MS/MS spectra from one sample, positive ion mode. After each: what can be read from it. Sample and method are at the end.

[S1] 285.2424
69.0700 14 C5H9+
81.0699 24 C6H9+
83.0856 24 C6H11+
95.0856 46 C7H11+
97.1013 19 C7H13+
109.1013 41 C8H13+
111.1168 13 C8H15+
123.1168 17 C9H15+
135.1169 22 C10H15+
207.2110 19 C15H27+ loss of C2H6O3
217.1954 16 C16H25+ loss of CH8O3
235.2059 20 C16H27O+ loss of CH6O2
253.2164 14 C16H29O2+ loss of CH4O
271.2270 100 C16H31O3+ loss of CH2
Annotation: The ion is C17H33O3+. Retention 23.6 min.

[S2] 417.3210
69.0700 10 C5H9+
81.0699 15 C6H9+
83.0855 17 C6H11+
95.0856 23 C7H11+
97.1013 15 C7H13+
109.1013 16 C8H13+
121.1013 22
123.1168 10 C9H15+
135.1169 31 C10H15+
149.1325 14 C11H17+
247.2422 50
265.2527 100 C18H33O+
339.2895 97 C21H39O3+ loss of C2H6O3
357.2995 10 C21H41O4+ loss of C2H4O2
Annotation: Likely formula C23H44O6 ([M+H]+, ion C23H45O6+). Retention 23.7 min.

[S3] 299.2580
69.0700 26 C5H9+
81.0699 55 C6H9+
83.0855 42 C6H11+
95.0856 100 C7H11+
97.1013 44 C7H13+
109.1014 54 C8H13+
123.1170 34 C9H15+
125.1328 20 C9H17+
137.1326 27 C10H17+
221.2267 65 C16H29+ loss of C2H6O3
239.2371 85 C16H31O+ loss of C2H4O2
245.2267 27 C18H29+ loss of 3 H2O
281.0516 32
283.0309 43
Annotation: The ion is C18H35O3+. Retention 23.7 min.

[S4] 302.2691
57.0703 7 C4H9+
95.0858 7 C7H11+
97.1014 9 C7H13+
109.1014 9 C8H13+
111.1171 9 C8H15+
123.1171 7 C9H15+
127.1119 22 C8H15O+
207.2112 8 C15H27+ loss of C2H9NO3
217.1953 17 C16H25+ loss of CH11NO3
217.8333 7
235.2061 18 C16H27O+ loss of CH9NO2
253.2164 15 C16H29O2+ loss of CH7NO
271.2271 100 C16H31O3+ loss of CH5N
285.2425 13 C17H33O3+ loss of NH3
Annotation: The ion is C17H36NO3+. Retention 24.0 min.

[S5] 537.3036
91.9302 6
94.9965 6
316.2637 5
319.2249 13 C18H32NaO3+
379.2455 17 C20H36NaO5+
417.2625 8 C23H38NaO5+
477.2828 30 C25H42NaO7+ loss of C2H4O2
484.2174 6
537.3031 100 C27H46NaO9+ (precursor)
Annotation: Likely formula C27H46O9 ([M+Na]+, ion C27H46NaO9+). Retention 24.1 min.

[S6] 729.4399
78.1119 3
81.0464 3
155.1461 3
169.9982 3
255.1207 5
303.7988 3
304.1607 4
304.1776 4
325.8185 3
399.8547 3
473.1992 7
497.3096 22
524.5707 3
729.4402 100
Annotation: No confident match or formula. Retention 24.2 min.

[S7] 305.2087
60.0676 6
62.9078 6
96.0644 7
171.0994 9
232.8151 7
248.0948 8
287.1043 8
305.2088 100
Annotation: Unknown. Retention 24.3 min.

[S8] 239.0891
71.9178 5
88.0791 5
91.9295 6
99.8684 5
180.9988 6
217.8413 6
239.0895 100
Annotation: Unknown. Retention 24.3 min.

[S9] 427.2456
119.9949 6
167.1047 15 C8H16NaO2+
183.0288 5 C8H7O5+
189.0157 5 C8H6NaO4+
216.0900 5
261.2487 5
301.1414 9 C16H22NaO4+
304.1747 6
315.1199 11 C16H20NaO5+
427.2458 100 C24H36NaO5+ (precursor)
Annotation: Likely formula C24H36O5 ([M+Na]+, ion C24H36NaO5+). Likely class: Benzene and substituted derivatives. Retention 24.3 min.
Chance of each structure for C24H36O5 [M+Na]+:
- 2-O-octanoyl 1-O-octyl benzene-1,2-dicarboxylate, CCCCCCCCOC(=O)c1ccccc1C(=O)OC(=O)CCCCCCC (7%)
- CCCCC(CC)COC(=O)c1ccccc1C(=O)OCC(CC)CCC(C)=O (in silico) (4%)
- none of these (89%)

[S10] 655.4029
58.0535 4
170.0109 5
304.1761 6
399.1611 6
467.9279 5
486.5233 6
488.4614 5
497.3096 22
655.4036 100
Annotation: Not annotated. Retention 24.4 min.

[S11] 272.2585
53.9012 17
67.0210 18
74.0166 19
85.1014 24 C6H13+
95.0859 24 C7H11+
107.0857 19 C8H11+
109.1459 21
111.0807 25 C7H11O+
123.1167 24 C9H15+
135.1169 26 C10H15+
219.2113 100 C16H27+ loss of 2 H2O + NH3
224.7895 20
237.2217 91 C16H29O+ loss of H2O + NH3
255.2324 64 C16H31O2+ loss of NH3
Annotation: Likely formula C16H30O2 ([M+NH4]+, ion C16H34NO2+). Retention 24.5 min.
Chance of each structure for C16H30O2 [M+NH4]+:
- 5-Dodecyldihydro-2(3H)-furanone, CCCCCCCCCCCCC1CCC(=O)O1 (20%)
- 5-hexadecanolide, CCCCCCCCCCCC1CCCC(=O)O1 (7%)
- 6-(8-methyldecyl)oxan-2-one, CCC(C)CCCCCCCC1CCCC(=O)O1 (3%)
- none of these (70%)

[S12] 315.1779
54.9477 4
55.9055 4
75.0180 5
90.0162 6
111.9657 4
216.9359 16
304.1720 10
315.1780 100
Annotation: No confident match or formula. Retention 24.6 min.

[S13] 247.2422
67.0544 6 C5H7+
81.0701 10 C6H9+
93.0701 9 C7H9+
95.0857 9 C7H11+
107.0856 10 C8H11+
109.1014 11 C8H13+
121.1013 25
123.1170 6 C9H15+
135.1171 29 C10H15+
149.1326 15 C11H17+ loss of C7H14
163.1485 11 C12H19+ loss of C6H12
177.1642 13 C13H21+ loss of C5H10
191.1801 5 C14H23+ loss of C4H8
247.2424 100 C18H31+ (precursor)
Annotation: The ion is C18H31+. Retention 24.6 min.

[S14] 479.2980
62.9432 1
172.9872 2
321.2400 16 C18H34NaO3+
397.2928 2 C21H42NaO5+ loss of C4H2O2
419.2769 25 C23H40NaO5+ loss of C2H4O2
472.1883 2
479.2984 100 C25H44NaO7+ (precursor)
Annotation: Likely formula C25H44O7 ([M+Na]+, ion C25H44NaO7+). Retention 24.7 min.

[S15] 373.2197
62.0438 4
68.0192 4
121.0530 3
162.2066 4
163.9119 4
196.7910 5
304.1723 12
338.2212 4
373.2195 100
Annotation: Unassigned. Retention 24.8 min.

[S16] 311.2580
81.0700 37 C6H9+
83.0856 32 C6H11+
93.0700 29 C7H9+
95.0857 37 C7H11+
107.0856 39 C8H11+
109.1013 24 C8H13+
121.1013 66
135.1169 55 C10H15+
149.1327 29 C11H17+
167.1431 29
233.2267 100 C17H29+ loss of C2H6O3
243.2113 26 C18H27+ loss of CH8O3
261.2214 48 C18H29O+ loss of CH6O2
279.2321 63 C18H31O2+ loss of CH4O
Annotation: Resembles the [M+H-H2O]+ spectrum of 8-hydroxy-8-(3-octyloxiran-2-yl)octanoic acid (CCCCCCCCC1OC1C(O)CCCCCCC(=O)O, m/z 297.2424); the precursor differs by +CH2. That gives C19H35O3+. The link is tentative. Retention 24.8 min.

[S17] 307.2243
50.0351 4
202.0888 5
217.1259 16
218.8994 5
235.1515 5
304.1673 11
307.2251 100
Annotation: No annotation. Retention 25.0 min.

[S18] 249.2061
56.9315 4
57.0701 7 C4H9+
59.0495 100 C3H7O+
80.9923 5
115.0757 9 C6H11O2+
115.1118 19 C7H15O+
117.0910 11 C6H13O2+
173.1541 10 C10H21O2+ loss of C3H8O2
191.9139 5
194.2039 4
Annotation: Likely formula C13H28O4 ([M+H]+, ion C13H29O4+). Likely class: Organooxygen compounds. Retention 25.0 min.
Chance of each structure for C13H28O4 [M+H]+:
- Tri(propylene glycol) butyl ether, CCCCOCC(C)OCC(C)OCC(C)O (11%)
- 2-[2-(2-butoxypropoxy)propoxy]propan-1-ol, CCCCOC(C)COC(C)COC(C)CO (4%)
- 3-[3-(3-butoxypropoxy)propoxy]propan-1-ol, CCCCOCCCOCCCOCCCO (3%)
- none of these (82%)

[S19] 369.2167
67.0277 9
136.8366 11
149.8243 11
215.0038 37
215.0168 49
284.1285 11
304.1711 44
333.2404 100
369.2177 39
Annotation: Not annotated. Retention 25.0 min.

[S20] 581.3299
117.0546 2
152.9566 2
159.0653 7 C7H11O4+
215.0322 15
303.2299 4 C18H32NaO2+
304.1613 6
304.1831 3
363.2509 4 C20H36NaO4+
379.2849 4 C23H39O4+
383.7408 2
423.2731 5 C22H40NaO6+
461.2880 19 C25H42NaO6+
521.3086 63 C27H46NaO8+ loss of C2H4O2
581.3301 100 C29H50NaO10+ (precursor)
Annotation: Likely formula C29H50O10 ([M+Na]+, ion C29H50NaO10+). Retention 25.0 min.

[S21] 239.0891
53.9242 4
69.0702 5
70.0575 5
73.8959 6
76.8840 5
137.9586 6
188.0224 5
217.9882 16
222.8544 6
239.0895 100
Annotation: Unassigned. Retention 25.2 min.

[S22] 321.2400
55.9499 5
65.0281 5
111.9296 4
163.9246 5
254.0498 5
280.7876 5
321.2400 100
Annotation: Unknown. Retention 25.2 min.

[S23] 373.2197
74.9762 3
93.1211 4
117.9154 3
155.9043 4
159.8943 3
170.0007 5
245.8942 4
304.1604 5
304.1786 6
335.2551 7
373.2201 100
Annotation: Unassigned. Retention 25.2 min.

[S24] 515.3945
57.0703 7 C4H9+
85.1014 7 C6H13+
95.0857 6 C7H11+
97.1014 13 C7H13+
107.0858 7 C8H11+
125.0963 24 C8H13O+
153.0913 7 C9H13O2+
189.1125 11 C9H17O4+
203.1280 21 C10H19O4+
227.1280 10 C12H19O4+
259.1545 37 C13H23O5+
313.2739 100 C19H37O3+
497.3838 36 C29H53O6+ loss of H2O
515.3925 7 C29H55O7+ (precursor)
Annotation: Likely formula C29H54O7 ([M+H]+, ion C29H55O7+). Likely class: Glycerolipids. Retention 25.4 min.
Chance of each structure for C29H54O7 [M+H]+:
- CCCCCCCCCCCCCCCC(=O)OCC(CO)OC(=O)CCCCCCCC(=O)OC (in silico) (6%)
- CCCCCCCCCCCCCCCC(=O)OC(CO)COC(=O)CCCCCCCC(=O)OC (in silico) (5%)
- none of these (89%)

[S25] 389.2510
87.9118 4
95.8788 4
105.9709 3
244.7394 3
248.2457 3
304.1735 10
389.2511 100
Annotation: Unknown. Retention 25.4 min.

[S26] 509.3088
57.9838 3
60.0612 3
109.0602 3
125.9268 3
304.1740 12
309.6815 4
351.2521 6
381.2993 12 C23H41O4+
403.2815 12 C23H40NaO4+
410.8567 3
416.3856 4
449.2873 9 C24H42NaO6+ loss of C2H4O2
463.3035 56 C25H44NaO6+ loss of CH2O2
509.3093 100 C26H46NaO8+ (precursor)
Annotation: Likely formula C26H46O8 ([M+Na]+, ion C26H46NaO8+). Retention 25.6 min.

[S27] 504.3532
73.9778 3
83.0856 4
95.0858 4 C7H11+
97.1015 5 C7H13+
109.1016 3
145.0498 3
149.1326 3
159.0654 100 C7H11O4+
247.2427 4
265.2527 14 C18H33O+
304.1667 3
313.2729 3
381.3004 72 C23H41O4+
441.3205 3
Annotation: Likely formula C26H46O8 ([M+NH4]+, ion C26H50NO8+). Retention 25.6 min.

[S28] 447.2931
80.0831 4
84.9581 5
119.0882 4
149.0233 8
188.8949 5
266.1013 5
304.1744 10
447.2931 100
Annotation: No confident match or formula. Retention 25.8 min.

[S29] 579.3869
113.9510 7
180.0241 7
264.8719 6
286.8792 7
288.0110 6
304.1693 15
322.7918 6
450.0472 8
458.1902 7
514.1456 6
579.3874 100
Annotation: Not annotated. Retention 25.9 min.

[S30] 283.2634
57.0702 51 C4H9+
69.0701 58 C5H9+
71.0857 55 C5H11+
81.0700 48 C6H9+
83.0856 61 C6H11+
95.0857 58 C7H11+
97.1013 66 C7H13+
109.1014 45 C8H13+
121.1013 53
135.1170 71 C10H15+
149.1327 61 C11H17+
163.1483 48
247.2424 100 C18H31+ loss of 2 H2O
265.2532 58 C18H33O+ loss of H2O
Annotation: The ion is C18H35O2+. Retention 26.0 min.

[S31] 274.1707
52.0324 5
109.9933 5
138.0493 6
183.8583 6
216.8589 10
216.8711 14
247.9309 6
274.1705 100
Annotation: No confident match or formula. Retention 26.3 min.

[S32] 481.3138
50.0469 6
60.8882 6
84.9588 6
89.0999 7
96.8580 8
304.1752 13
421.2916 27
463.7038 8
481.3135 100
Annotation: Unassigned. Retention 26.6 min.

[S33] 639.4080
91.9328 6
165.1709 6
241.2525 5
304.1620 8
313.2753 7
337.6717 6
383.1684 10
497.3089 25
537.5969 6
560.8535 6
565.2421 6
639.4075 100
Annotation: No annotation. Retention 26.6 min.

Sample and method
Listed for the study as a whole: Synechococcus, environmental samples
Mass spectrometer: Q Exactive HF
Preparation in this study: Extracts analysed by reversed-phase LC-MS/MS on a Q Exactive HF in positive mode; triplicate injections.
Material: algae extract
Method: positive mode LC-MS/MS, Q Exactive HF
Study: DOM Interlab-LCMS 2021 - Lab24
